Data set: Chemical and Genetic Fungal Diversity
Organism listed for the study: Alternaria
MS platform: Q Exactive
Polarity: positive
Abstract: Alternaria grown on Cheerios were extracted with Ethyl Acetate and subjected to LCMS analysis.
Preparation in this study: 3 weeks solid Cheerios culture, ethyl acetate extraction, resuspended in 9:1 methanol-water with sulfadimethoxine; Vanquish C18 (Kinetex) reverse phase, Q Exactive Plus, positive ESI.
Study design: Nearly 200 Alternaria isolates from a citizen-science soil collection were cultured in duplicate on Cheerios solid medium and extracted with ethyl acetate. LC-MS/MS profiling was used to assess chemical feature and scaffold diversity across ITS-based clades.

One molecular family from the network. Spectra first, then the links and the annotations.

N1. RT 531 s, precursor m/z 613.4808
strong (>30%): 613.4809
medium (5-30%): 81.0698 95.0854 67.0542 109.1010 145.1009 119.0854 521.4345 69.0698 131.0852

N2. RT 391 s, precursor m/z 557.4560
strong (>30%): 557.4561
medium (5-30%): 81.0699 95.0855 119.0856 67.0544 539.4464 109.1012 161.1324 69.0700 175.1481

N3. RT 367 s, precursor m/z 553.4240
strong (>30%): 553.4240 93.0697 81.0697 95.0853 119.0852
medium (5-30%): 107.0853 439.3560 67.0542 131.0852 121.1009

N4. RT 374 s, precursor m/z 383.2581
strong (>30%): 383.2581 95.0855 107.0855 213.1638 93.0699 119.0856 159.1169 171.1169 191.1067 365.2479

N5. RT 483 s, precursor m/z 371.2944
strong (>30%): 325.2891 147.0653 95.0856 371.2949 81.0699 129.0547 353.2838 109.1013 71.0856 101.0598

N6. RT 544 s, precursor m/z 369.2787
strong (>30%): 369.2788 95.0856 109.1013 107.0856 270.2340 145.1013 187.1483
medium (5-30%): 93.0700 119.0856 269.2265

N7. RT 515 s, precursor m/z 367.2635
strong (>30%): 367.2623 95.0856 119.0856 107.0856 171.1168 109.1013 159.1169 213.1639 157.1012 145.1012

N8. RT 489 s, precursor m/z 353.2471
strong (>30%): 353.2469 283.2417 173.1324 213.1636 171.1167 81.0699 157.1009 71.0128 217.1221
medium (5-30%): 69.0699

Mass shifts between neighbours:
N1 vs N2: delta m/z 56.0248, +C3H4O
N1 vs N3: delta m/z 60.0569, +C3H8O
N1 vs N5: delta m/z 242.1865, +C14H26O3
N1 vs N8: delta m/z 260.2337, +C15H32O3
N3 vs N7: delta m/z 186.1604, +C11H22O2
N6 vs N7: delta m/z 2.0152, +H2
N4 vs N7: delta m/z 15.9946, +O

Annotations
N1: Likely formula C39H64O5 ([M+H]+, ion C39H65O5+). Likely class: Glycerolipids. Confidence 0.94.
N2: Ion formula C36H61O4+; adduct and structure open. Likely class: Fatty Acyls.
N3: Ion formula C36H57O4+; adduct and structure open. Confidence 0.98.
N5: Ion formula C25H39O2+; adduct and structure open.
N8: Ion formula C24H33O2+; adduct and structure open. Confidence 0.99.
N7: Ion formula C25H35O2+; adduct and structure open. Likely class: Prenol lipids.
N6: Ion formula C25H37O2+; adduct and structure open.
N4: Ion formula C25H35O3+; adduct and structure open. Confidence 1.00.
